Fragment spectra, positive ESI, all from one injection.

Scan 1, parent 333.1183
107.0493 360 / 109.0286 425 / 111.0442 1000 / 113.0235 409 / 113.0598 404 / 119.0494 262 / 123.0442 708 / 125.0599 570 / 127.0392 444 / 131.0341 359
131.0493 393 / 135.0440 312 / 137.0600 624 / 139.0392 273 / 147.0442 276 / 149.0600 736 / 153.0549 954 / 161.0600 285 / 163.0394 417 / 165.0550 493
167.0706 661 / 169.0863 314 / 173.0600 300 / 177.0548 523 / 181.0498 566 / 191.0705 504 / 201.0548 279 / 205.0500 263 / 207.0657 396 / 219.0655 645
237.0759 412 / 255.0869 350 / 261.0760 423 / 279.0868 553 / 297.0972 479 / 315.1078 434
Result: Main product ions: 167.0706 C9H11O3+, 153.0549 C8H9O3+, 149.0600 C9H9O2+, 111.0442 C6H7O2+. C14H21O9+; most likely C14H20O9 as [M+H]+. No structure assigned. Retention 376 s.
Candidates for C14H20O9 [M+H]+, with the chance of each: CC(=O)C1(O)COC(C(=O)C(C)O)C(O)(C(C)=O)C1(O)C(C)=O 9%; CC(=O)C(O)C1OC(O)(C(C)=O)C(O)(C(C)=O)CC1(O)C(C)=O 6%; other 85%

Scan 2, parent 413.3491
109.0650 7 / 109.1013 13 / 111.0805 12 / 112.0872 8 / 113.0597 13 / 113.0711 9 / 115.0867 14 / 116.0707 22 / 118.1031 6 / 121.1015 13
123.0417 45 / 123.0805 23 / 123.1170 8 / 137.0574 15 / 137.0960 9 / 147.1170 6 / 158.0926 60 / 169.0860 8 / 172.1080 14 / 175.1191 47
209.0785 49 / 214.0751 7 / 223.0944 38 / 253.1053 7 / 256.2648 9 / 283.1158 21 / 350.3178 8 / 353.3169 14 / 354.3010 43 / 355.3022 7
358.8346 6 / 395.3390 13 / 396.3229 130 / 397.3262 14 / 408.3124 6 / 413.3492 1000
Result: Fragments: 396.3229 C22H42N3O3+, 354.3010 C21H40NO3+, 175.1191 C6H15N4O2+, 172.1080 C7H14N3O2+, 158.0926 C6H12N3O2+, 116.0707 C5H10NO2+. C22H45N4O3+; most likely C22H44N4O3 as [M+H]+. No structure assigned. Class: Carboxylic acids and derivatives. Retention 416 s.
Candidates for C22H44N4O3 [M+H]+, with the chance of each: C16:0 N-Acyl Arginine, CCCCCCCCCCCCCCCC(=O)NC(CCCN=C(N)N)C(=O)O 16%; other 84%

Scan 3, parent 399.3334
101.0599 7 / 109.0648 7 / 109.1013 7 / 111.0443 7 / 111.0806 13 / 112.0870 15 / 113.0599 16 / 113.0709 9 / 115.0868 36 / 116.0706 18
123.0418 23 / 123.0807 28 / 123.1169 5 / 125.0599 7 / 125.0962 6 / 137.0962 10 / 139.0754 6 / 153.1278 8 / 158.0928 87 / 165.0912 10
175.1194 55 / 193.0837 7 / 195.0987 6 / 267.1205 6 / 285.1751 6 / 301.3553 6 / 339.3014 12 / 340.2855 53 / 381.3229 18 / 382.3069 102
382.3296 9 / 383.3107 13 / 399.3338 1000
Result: Peaks explained: 382.3069 C21H40N3O3+, 340.2855 C20H38NO3+, 175.1194 C6H15N4O2+, 158.0928 C6H12N3O2+. C21H43N4O3+; most likely C21H42N4O3 as [M+H]+. No structure assigned. Class: Carboxylic acids and derivatives. Retention 394 s.

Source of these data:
Sample origin: Streptomyces sp.
Instrument: Q Exactive
Material: culture extract
Medium: ISP-2 agar
Time: 14 days
Extract: methanol
Method: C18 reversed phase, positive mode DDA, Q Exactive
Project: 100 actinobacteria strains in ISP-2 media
